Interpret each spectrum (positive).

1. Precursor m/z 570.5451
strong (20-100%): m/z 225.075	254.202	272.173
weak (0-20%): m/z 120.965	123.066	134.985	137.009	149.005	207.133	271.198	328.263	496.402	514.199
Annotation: Unknown. RT = 15.4 min

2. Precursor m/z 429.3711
strong (20-100%): m/z 165.091 [C10H13O2+]	429.373 [C29H49O2+ precursor]
weak (0-20%): m/z 149.096 [C10H13O+]	163.112 [C11H15O+]	175.112 [C12H15O+]	177.091 [C11H13O2+]	191.107 [C12H15O2+]	205.122 [C13H17O2+]	219.138 [C14H19O2+]	233.154 [C15H21O2+]	247.169 [C16H23O2+]	275.200 [C18H27O2+]	289.216 [C19H29O2+]	303.232 [C20H31O2+]	401.342 [C27H45O2+ loss of C2H4]	411.362 [C29H47O+ loss of H2O]
Annotation: Ion formula C29H49O2+; adduct and structure open. Estimated probability 0.98. RT = 15.5 min

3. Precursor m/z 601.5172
strong (20-100%): m/z 95.085 [C7H11+]	109.101 [C8H13+]	601.518 [C39H69O4+ precursor]
weak (0-20%): m/z 91.054 [C7H7+]	93.070 [C7H9+]	97.101 [C7H13+]	105.070 [C8H9+]	107.085 [C8H11+]	111.117 [C8H15+]	117.070 [C9H9+]	119.085 [C9H11+]	121.101 [C9H13+]	123.117 [C9H15+]	131.085 [C10H11+]	133.101 [C10H13+]	135.117 [C10H15+]	137.132 [C10H17+]	145.101 [C11H13+]	147.117 [C11H15+]	149.132 [C11H17+]	151.148 [C11H19+]	159.117 [C12H15+]	161.132 [C12H17+]	163.148 [C12H19+]	173.132 [C13H17+]	175.148 [C13H19+]	177.164 [C13H21+]	187.148 [C14H19+]	189.164 [C14H21+]	201.164 [C15H21+]	239.237 [C16H31O+]	263.237 [C18H31O+]	265.252 [C18H33O+]	271.241 [C20H31+]	289.252 [C20H33O+]	313.274 [C19H37O3+]
Annotation: Likely formula C39H70O5 ([M+H-H2O]+, ion C39H69O4+). Likely class: Glycerolipids. Estimated probability 0.96. RT = 15.5 min

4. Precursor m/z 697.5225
strong (20-100%): m/z 514.459	638.451 [C34H66NNaO6P+ loss of C3H9N]
weak (0-20%): m/z 146.982 [C2H5NaO4P+]	697.525 [C37H75N2NaO6P+ precursor]
Annotation: Lipid SM 32:1;O2 (C37H75N2O6P, [M+Na]+); chains and positions are not fixed. Estimated probability 0.97. RT = 15.6 min

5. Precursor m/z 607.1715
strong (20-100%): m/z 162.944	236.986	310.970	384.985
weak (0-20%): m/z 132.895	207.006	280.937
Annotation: Unknown. RT = 16.3 min

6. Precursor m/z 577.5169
strong (20-100%): m/z 95.085 [C7H11+]	109.101 [C8H13+]	577.518 [C37H69O4+ precursor]
weak (0-20%): m/z 93.069 [C7H9+]	97.101 [C7H13+]	107.085 [C8H11+]	111.117 [C8H15+]	121.101 [C9H13+]	123.117 [C9H15+]	125.132 [C9H17+]	135.117 [C10H15+]	137.132 [C10H17+]	149.023	149.132 [C11H17+]	151.148 [C11H19+]	153.127 [C10H17O+]	163.148 [C12H19+]	165.163 [C12H21+]	219.211 [C16H27+]	221.226 [C16H29+]	237.221 [C16H29O+]	239.237 [C16H31O+]	247.242 [C18H31+]	265.252 [C18H33O+]	267.268 [C18H35O+]
Annotation: Ion formula C37H69O4+; adduct and structure open. Likely class: Glycerolipids. Estimated probability 1.00. RT = 16.5 min

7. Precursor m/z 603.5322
strong (20-100%): m/z 95.085 [C7H11+]	109.101 [C8H13+]	123.117 [C9H15+]	603.534 [C39H71O4+ precursor]
weak (0-20%): m/z 91.054 [C7H7+]	93.070 [C7H9+]	97.101 [C7H13+]	105.070 [C8H9+]	107.085 [C8H11+]	111.117 [C8H15+]	119.085 [C9H11+]	121.101 [C9H13+]	133.101 [C10H13+]	135.117 [C10H15+]	137.132 [C10H17+]	147.117 [C11H15+]	149.132 [C11H17+]	151.148 [C11H19+]	153.128 [C10H17O+]	161.132 [C12H17+]	163.148 [C12H19+]	175.148 [C13H19+]	189.164 [C14H21+]	245.226 [C18H29+]	249.257 [C18H33+]	263.237 [C18H31O+]	267.268 [C18H35O+]
Annotation: Likely formula C39H72O5 ([M+H-H2O]+, ion C39H71O4+). Estimated probability 0.92. RT = 17.0 min

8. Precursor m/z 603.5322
strong (20-100%): m/z 95.085 [C7H11+]	109.101 [C8H13+]	123.117 [C9H15+]	603.534 [C39H71O4+ precursor]
weak (0-20%): m/z 91.054 [C7H7+]	93.069 [C7H9+]	97.101 [C7H13+]	105.070 [C8H9+]	107.085 [C8H11+]	111.116 [C8H15+]	119.085 [C9H11+]	121.101 [C9H13+]	133.101 [C10H13+]	135.117 [C10H15+]	137.132 [C10H17+]	147.117 [C11H15+]	149.132 [C11H17+]	151.148 [C11H19+]	153.127 [C10H17O+]	161.132 [C12H17+]	163.148 [C12H19+]	175.148 [C13H19+]	245.226 [C18H29+]	249.258 [C18H33+]	263.237 [C18H31O+]	267.268 [C18H35O+]
Annotation: Likely formula C39H72O5 ([M+H-H2O]+, ion C39H71O4+). Estimated probability 0.92. RT = 17.1 min

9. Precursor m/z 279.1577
strong (20-100%): m/z 149.023 [C8H5O3+]
Annotation: Likely formula C16H22O4 ([M+H]+, ion C16H23O4+). Likely class: Benzene and substituted derivatives. Estimated probability 0.95. RT = 17.4 min.
Structure candidates for C16H22O4 [M+H]+, most likely first: Dibutyl phthalate, CCCCOC(=O)c1ccccc1C(=O)OCCCC 0.30; Diisobutyl phthalate, CC(C)COC(=O)c1ccccc1C(=O)OCC(C)C 0.07; Octyl hydrogen phthalate, CCCCCCCCOC(=O)c1ccccc1C(=O)O 0.06; not listed 0.57

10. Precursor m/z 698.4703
strong (20-100%): m/z 120.966	164.008 [C2H8NNaO4P+]	535.472	557.453 [C34H62NaO4+]	655.430 [C34H65NaO8P+ loss of C2H5N]
weak (0-20%): m/z 145.998 [C2H6NNaO3P+]	385.175 [C17H31NaO6P+]	698.472 [C36H70NNaO8P+ precursor]
Annotation: Likely formula C36H70NO8P ([M+Na]+, ion C36H70NNaO8P+). Estimated probability 0.99. RT = 17.8 min

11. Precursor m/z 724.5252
strong (20-100%): m/z 266.284 [C18H36N+]	361.273 [C23H37O3+]	364.261
weak (0-20%): m/z 93.070 [C7H9+]	95.085 [C7H11+]	105.070 [C8H9+]	107.085 [C8H11+]	109.101 [C8H13+]	117.070 [C9H9+]	119.085 [C9H11+]	121.101 [C9H13+]	129.055 [C6H9O3+]	131.085 [C10H11+]	133.101 [C10H13+]	135.117 [C10H15+]	147.117 [C11H15+]	157.101 [C12H13+]	171.117 [C13H15+]	203.179 [C15H23+]	269.226 [C20H29+]
Annotation: Ion formula C41H75NO7P+; adduct and structure open. Likely class: Glycerophospholipids. Estimated probability 1.00. RT = 19.9 min

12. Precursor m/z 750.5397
strong (20-100%): m/z 361.273 [C23H37O3+]	387.289 [C25H39O3+]	390.276
weak (0-20%): m/z 91.054 [C7H7+]	93.069 [C7H9+]	95.085 [C7H11+]	105.070 [C8H9+]	107.085 [C8H11+]	109.101 [C8H13+]	117.070 [C9H9+]	119.085 [C9H11+]	121.101 [C9H13+]	129.054 [C6H9O3+]	131.085 [C10H11+]	133.101 [C10H13+]	135.117 [C10H15+]	145.101 [C11H13+]	147.117 [C11H15+]	161.132 [C12H17+]	203.179 [C15H23+]	266.284 [C18H36N+]	269.226 [C20H29+]	292.299 [C20H38N+]	364.261
Annotation: Ion formula C43H77NO7P+; adduct and structure open. Estimated probability 1.00. RT = 19.9 min

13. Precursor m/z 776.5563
strong (20-100%): m/z 184.073 [C5H15NO4P+]	385.273 [C25H37O3+]	392.292
weak (0-20%): m/z 91.054 [C7H7+]	93.070 [C7H9+]	95.085 [C7H11+]	105.070 [C8H9+]	107.085 [C8H11+]	117.070 [C9H9+]	119.085 [C9H11+]	121.101 [C9H13+]	131.085 [C10H11+]	133.101 [C10H13+]	145.101 [C11H13+]	185.077	294.315 [C20H40N+]
Annotation: Ion formula C45H79NO7P+; adduct and structure open. Likely class: Glycerophospholipids. Estimated probability 1.00. RT = 21.2 min

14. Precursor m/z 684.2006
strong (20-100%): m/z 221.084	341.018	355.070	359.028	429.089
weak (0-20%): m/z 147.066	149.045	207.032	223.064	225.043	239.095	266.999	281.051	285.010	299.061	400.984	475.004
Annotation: Unknown. RT = 21.3 min

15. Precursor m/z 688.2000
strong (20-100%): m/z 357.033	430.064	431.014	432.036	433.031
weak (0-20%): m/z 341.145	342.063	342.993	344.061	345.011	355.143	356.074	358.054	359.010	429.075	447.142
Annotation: Not annotated. RT = 21.5 min

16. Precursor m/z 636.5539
strong (20-100%): m/z 337.273 [C21H37O3+]	339.289 [C21H39O3+]	601.517 [C39H69O4+ loss of H2O + NH3]
weak (0-20%): m/z 95.085 [C7H11+]	109.101 [C8H13+]	121.101 [C9H13+]	133.101 [C10H13+]	135.117 [C10H15+]	263.236 [C18H31O+]	265.253 [C18H33O+]
Annotation: Fragments are those of a diacylglycerol. Mass fits DG 18:1_18:2, C39H70O5, as [M+NH4]+. RT = 22.2 min

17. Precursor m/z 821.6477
strong (20-100%): m/z 638.584	762.577 [C43H82NNaO6P+ loss of C3H9N]
weak (0-20%): m/z 146.982 [C2H5NaO4P+]
Annotation: Likely formula C46H91N2O6P ([M+Na]+, ion C46H91N2NaO6P+). Likely class: Sphingolipids. Estimated probability 0.99. RT = 22.4 min

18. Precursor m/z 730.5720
strong (20-100%): m/z 339.282	392.281
weak (0-20%): m/z 712.535 [C41H77O7P+•]
Annotation: Ion formula C41H81NO7P+; adduct and structure open. Estimated probability 0.97. RT = 22.8 min

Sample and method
Organism: Homo sapiens
Acquired on: LTQ Velos ETD
Method: LC-MS/MS lipidomics positive mode
Clinical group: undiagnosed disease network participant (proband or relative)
Material: blood plasma
Data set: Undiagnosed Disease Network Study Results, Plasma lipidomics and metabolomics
